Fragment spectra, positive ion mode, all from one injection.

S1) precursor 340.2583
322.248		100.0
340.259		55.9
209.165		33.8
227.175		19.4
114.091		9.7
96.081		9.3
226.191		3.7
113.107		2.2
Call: The ion is C18H34N3O3+. Likely class: Lactams. Confidence 1.00. Elutes at 3.1 min.
Assigned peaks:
  m/z 340.259 C18H34N3O3+ precursor
  m/z 322.248 C18H32N3O2+ loss of H2O
  m/z 227.175 C12H23N2O2+ loss of C6H11NO
  m/z 209.165 C12H21N2O+ loss of C6H13NO2
  m/z 114.091 C6H12NO+
  m/z 96.081 C6H10N+

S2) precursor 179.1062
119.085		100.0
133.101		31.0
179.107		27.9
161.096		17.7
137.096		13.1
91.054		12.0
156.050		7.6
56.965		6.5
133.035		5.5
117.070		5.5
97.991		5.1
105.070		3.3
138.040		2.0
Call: The ion is C11H15O2+. Confidence 1.00. Elutes at 3.4 min.
Assigned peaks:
  m/z 179.107 C11H15O2+ precursor
  m/z 161.096 C11H13O+ loss of H2O
  m/z 137.096 C9H13O+ loss of C2H2O
  m/z 133.101 C10H13+ loss of CH2O2
  m/z 119.085 C9H11+ loss of C2H4O2
  m/z 117.070 C9H9+ loss of C2H6O2
  m/z 91.054 C7H7+ loss of C4H8O2

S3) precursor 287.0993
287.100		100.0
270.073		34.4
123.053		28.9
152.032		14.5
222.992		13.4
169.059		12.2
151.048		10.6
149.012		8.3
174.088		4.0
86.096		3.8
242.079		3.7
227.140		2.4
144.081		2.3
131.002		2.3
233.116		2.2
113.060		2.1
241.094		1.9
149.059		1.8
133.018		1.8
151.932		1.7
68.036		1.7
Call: C13H16N2O4, [M+Na]+: Phenylacetylglutamine or an isomer (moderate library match). N=C(O)CCC(N=C(O)Cc1ccccc1)C(=O)O. Belongs to Carboxylic acids and derivatives. Elutes at 3.1 min.
Assigned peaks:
  m/z 287.100 C13H16N2NaO4+ precursor
  m/z 270.073 C13H13NNaO4+ loss of NH3
  m/z 169.059 C5H10N2NaO3+ loss of C8H6O
  m/z 152.032 C5H7NNaO3+ loss of C8H9NO
  m/z 151.048 C5H8N2NaO2+ loss of C8H8O2
  m/z 123.053 C4H8N2NaO+ loss of C9H8O3

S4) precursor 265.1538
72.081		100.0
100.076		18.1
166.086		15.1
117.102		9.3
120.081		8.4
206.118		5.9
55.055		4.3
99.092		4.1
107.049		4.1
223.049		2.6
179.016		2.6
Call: Ion C14H21N2O3+, likely [M+H]+ of C14H20N2O3; structure open. Likely class: Carboxylic acids and derivatives. Confidence 0.97. Elutes at 3.0 min.
Assigned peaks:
  m/z 206.118 C12H16NO2+ loss of C2H5NO
  m/z 166.086 C9H12NO2+ loss of C5H9NO
  m/z 120.081 C8H10N+ loss of C6H11NO3
  m/z 117.102 C5H13N2O+ loss of C9H8O2
  m/z 107.049 C7H7O+ loss of C7H14N2O2
  m/z 100.076 C5H10NO+ loss of C9H11NO2
  m/z 99.092 C5H11N2+ loss of C9H10O3
  m/z 72.081 C4H10N+ loss of C10H11NO3
  m/z 55.055 C4H7+
Candidates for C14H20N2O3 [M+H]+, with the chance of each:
  Valylphenylalanine, CC(C)C(N)C(=O)NC(Cc1ccccc1)C(=O)O 38%
  none of these 62%

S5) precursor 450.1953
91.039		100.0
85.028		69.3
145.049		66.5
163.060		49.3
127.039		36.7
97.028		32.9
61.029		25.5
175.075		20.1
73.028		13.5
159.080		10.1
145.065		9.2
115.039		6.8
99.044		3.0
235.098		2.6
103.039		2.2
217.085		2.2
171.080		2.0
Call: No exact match. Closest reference: 2-(hydroxymethyl)-6-[[3,4,5-trihydroxy-6-(4-prop-2-enylphenoxy)oxan-2-yl]methoxy]oxane-3,4,5-triol, C=CCc1ccc(OC2OC(COC3OC(CO)C(O)C(O)C3O)C(O)C(O)C2O)cc1 ([M+NH4]+ 476.2126), shifted by -26.0157 (-C2H2). Ion C19H32NO11+, neutral C19H28O11. Treat the relationship as a lead only. Elutes at 3.1 min.
Assigned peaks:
  m/z 175.075 C11H11O2+
  m/z 171.080 C12H11O+
  m/z 163.060 C6H11O5+
  m/z 145.065 C10H9O+
  m/z 145.049 C6H9O4+
  m/z 127.039 C6H7O3+
  m/z 115.039 C5H7O3+
  m/z 103.039 C4H7O3+
  m/z 99.044 C5H7O2+
  m/z 97.028 C5H5O2+
  m/z 91.039 C3H7O3+
  m/z 85.028 C4H5O2+
  m/z 73.028 C3H5O2+
  m/z 61.029 C2H5O2+

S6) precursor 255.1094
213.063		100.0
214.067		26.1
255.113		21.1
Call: The ion is C13H16N2NaO2+. This ion alone may not settle the call. Confidence 0.92. Elutes at 3.6 min.
Assigned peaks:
  m/z 255.113 C13H16N2NaO2+ precursor
  m/z 213.063 C10H10N2NaO2+ loss of C3H6

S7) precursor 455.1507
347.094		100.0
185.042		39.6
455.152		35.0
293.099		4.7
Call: Ion C19H28NaO11+, likely [M+Na]+ of C19H28O11; structure open. Confidence 0.98. Elutes at 3.1 min.
Assigned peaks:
  m/z 455.152 C19H28NaO11+ precursor
  m/z 347.094 C12H20NaO10+ loss of C7H8O
  m/z 293.099 C13H18NaO6+ loss of C6H10O5
  m/z 185.042 C6H10NaO5+
Candidates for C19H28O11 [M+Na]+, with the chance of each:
  Cc1ccc(OC2OC(CO)C(O)C(O)C2OC2OC(CO)C(O)C(O)C2O)cc1 (in silico) 11%
  OCC1OC(OC2C(CO)OC(OCc3ccccc3)C(O)C2O)C(O)C(O)C1O 5%
  none of these 84%

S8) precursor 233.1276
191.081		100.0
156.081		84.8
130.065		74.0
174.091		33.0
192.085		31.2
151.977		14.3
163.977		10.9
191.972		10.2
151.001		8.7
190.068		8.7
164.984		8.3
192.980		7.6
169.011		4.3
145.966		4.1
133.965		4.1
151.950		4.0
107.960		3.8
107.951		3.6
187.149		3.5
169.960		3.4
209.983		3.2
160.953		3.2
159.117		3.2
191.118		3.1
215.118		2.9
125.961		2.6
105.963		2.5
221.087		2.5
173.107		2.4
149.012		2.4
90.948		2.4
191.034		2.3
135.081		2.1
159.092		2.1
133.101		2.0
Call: The ion is C13H17N2O2+. Confidence 0.94. Elutes at 3.6 min.
Assigned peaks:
  m/z 191.081 C10H11N2O2+ loss of C3H6
  m/z 174.091 C11H12NO+ loss of C2H5NO
  m/z 156.081 C11H10N+ loss of C2H7NO2
  m/z 130.065 C9H8N+ loss of C4H9NO2

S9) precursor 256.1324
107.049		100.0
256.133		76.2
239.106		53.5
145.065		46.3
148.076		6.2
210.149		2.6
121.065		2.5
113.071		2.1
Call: The ion is C16H18NO2+. Likely class: Isoquinolines and derivatives. Confidence 1.00. Elutes at 2.9 min.
Assigned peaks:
  m/z 256.133 C16H18NO2+ precursor
  m/z 239.106 C16H15O2+ loss of NH3
  m/z 148.076 C9H10NO+ loss of C7H8O
  m/z 145.065 C10H9O+ loss of C6H9NO
  m/z 107.049 C7H7O+ loss of C9H11NO

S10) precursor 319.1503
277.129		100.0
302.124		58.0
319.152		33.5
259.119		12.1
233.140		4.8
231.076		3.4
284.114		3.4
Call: Tentative composition C14H19N6O3+. Confidence 0.77. Elutes at 2.7 min.
Assigned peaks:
  m/z 319.152 C14H19N6O3+ precursor
  m/z 302.124 C14H16N5O3+ loss of NH3
  m/z 277.129 C13H17N4O3+ loss of CH2N2
  m/z 259.119 C13H15N4O2+ loss of CH4N2O
  m/z 233.140 C12H17N4O+ loss of C2H2N2O2

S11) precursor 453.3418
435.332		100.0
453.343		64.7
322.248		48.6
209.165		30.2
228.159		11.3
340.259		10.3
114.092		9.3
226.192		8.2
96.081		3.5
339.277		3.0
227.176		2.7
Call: The ion is C24H45N4O4+. Confidence 0.98. Elutes at 3.4 min.
Assigned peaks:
  m/z 453.343 C24H45N4O4+ precursor
  m/z 435.332 C24H43N4O3+ loss of H2O
  m/z 340.259 C18H34N3O3+ loss of C6H11NO
  m/z 322.248 C18H32N3O2+ loss of C6H13NO2
  m/z 228.159 C12H22NO3+
  m/z 226.192 C12H24N3O+
  m/z 209.165 C12H21N2O+
  m/z 114.092 C6H12NO+

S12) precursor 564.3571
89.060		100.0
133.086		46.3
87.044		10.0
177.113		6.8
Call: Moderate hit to dodecaethylene glycol, OCCOCCOCCOCCOCCOCCOCCOCCOCCOCCOCCOCCO; C24H50O13 as [M+NH4]+. The formula is firmer than the structure. Class: Organic oxygen compounds / Organooxygen compounds. Elutes at 3.4 min.
Assigned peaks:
  m/z 177.113 C8H17O4+
  m/z 133.086 C6H13O3+
  m/z 89.060 C4H9O2+
  m/z 87.044 C4H7O2+

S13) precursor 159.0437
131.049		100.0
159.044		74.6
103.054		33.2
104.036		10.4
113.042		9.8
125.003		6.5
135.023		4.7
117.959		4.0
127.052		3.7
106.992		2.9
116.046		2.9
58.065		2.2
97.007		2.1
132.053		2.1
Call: The ion is C10H7O2+. Confidence 0.96. Elutes at 3.3 min.
Assigned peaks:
  m/z 159.044 C10H7O2+ precursor
  m/z 131.049 C9H7O+ loss of CO
  m/z 103.054 C8H7+ loss of C2O2
Candidates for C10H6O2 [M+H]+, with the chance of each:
  1,4-Naphthoquinone, O=C1C=CC(=O)c2ccccc21 30%
  1,2-Naphthoquinone, O=C1C=Cc2ccccc2C1=O 13%
  3-methylideneindene-1,2-dione, C=C1C(=O)C(=O)c2ccccc21 4%
  none of these 53%

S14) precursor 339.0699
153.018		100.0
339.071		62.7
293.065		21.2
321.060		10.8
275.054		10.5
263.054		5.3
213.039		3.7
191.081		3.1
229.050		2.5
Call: The ion is C15H15O9+. Confidence 0.99. Elutes at 3.1 min.
Assigned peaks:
  m/z 339.071 C15H15O9+ precursor
  m/z 321.060 C15H13O8+ loss of H2O
  m/z 293.065 C14H13O7+ loss of CH2O2
  m/z 275.054 C14H11O6+ loss of CH2O2 + H2O
  m/z 263.054 C13H11O6+ loss of C2H4O3
  m/z 153.018 C7H5O4+ loss of C8H10O5

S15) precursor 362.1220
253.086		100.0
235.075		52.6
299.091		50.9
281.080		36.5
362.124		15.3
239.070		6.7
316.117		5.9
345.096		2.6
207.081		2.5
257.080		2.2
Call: The ion is C18H20NO7+. Confidence 1.00. Elutes at 2.9 min.
Assigned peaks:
  m/z 362.124 C18H20NO7+ precursor
  m/z 316.117 C17H18NO5+ loss of CH2O2
  m/z 299.091 C17H15O5+ loss of CH5NO2
  m/z 281.080 C17H13O4+ loss of CH7NO3
  m/z 253.086 C16H13O3+ loss of C2H7NO4
  m/z 239.070 C15H11O3+ loss of C3H9NO4
  m/z 235.075 C16H11O2+ loss of C2H9NO5

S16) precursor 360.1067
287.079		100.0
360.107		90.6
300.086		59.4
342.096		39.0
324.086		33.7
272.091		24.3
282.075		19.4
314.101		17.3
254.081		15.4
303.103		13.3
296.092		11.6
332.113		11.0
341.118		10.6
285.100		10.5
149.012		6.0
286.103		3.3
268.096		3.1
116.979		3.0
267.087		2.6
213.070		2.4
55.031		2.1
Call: Ion C18H18NO7+, likely [M+H]+ of C18H17NO7; structure open. Confidence 0.95. Elutes at 3.4 min.
Assigned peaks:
  m/z 360.107 C18H18NO7+ precursor
  m/z 342.096 C18H16NO6+ loss of H2O
  m/z 332.113 C17H18NO6+ loss of CO
  m/z 324.086 C18H14NO5+ loss of 2 H2O
  m/z 300.086 C16H14NO5+ loss of C2H4O2
  m/z 296.092 C17H14NO4+ loss of CH2O2 + H2O
  m/z 287.079 C15H13NO5+•
  m/z 285.100 C16H15NO4+•
  m/z 282.075 C16H12NO4+ loss of C2H6O3
  m/z 272.091 C15H14NO4+ loss of C3H4O3
  m/z 254.081 C15H12NO3+ loss of C3H6O4

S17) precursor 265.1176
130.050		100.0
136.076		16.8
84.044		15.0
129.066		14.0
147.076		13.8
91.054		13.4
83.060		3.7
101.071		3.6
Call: [M+H]+, C13H16N2O4, N=C(O)CCC(N=C(O)Cc1ccccc1)C(=O)O, Phenylacetylglutamine [level 2]. Compound class: Carboxylic acids and derivatives. Elutes at 3.1 min.
Assigned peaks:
  m/z 147.076 C5H11N2O3+ loss of C8H6O
  m/z 136.076 C8H10NO+ (piece *N=C(O)Cc1ccccc1)
  m/z 130.050 C5H8NO3+ (piece *C(CCC(=N)O)C(=O)O)
  m/z 129.066 C5H9N2O2+ loss of C8H8O2
  m/z 101.071 C4H9N2O+ loss of C9H8O3
  m/z 91.054 C7H7+ benzyl/tropylium
  m/z 84.044 C4H6NO+ loss of C9H11NO3
  m/z 83.060 C4H7N2+ loss of C9H10O4

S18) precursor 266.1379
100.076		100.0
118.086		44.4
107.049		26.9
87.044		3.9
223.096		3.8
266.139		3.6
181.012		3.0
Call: The ion is C14H20NO4+. Confidence 1.00. Elutes at 3.5 min.
Assigned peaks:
  m/z 266.139 C14H20NO4+ precursor
  m/z 118.086 C5H12NO2+ loss of C9H8O2
  m/z 107.049 C7H7O+ loss of C7H13NO3
  m/z 100.076 C5H10NO+ loss of C9H10O3

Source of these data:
Source: Hylobates lar
Acquired on: Q Exactive
Preparation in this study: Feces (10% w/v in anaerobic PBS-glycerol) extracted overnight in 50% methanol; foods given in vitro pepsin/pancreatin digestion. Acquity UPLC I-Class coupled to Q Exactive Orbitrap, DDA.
Material: feces
Method: LC-MS/MS, Q Exactive, DDA
Extract: 50% methanol
Title: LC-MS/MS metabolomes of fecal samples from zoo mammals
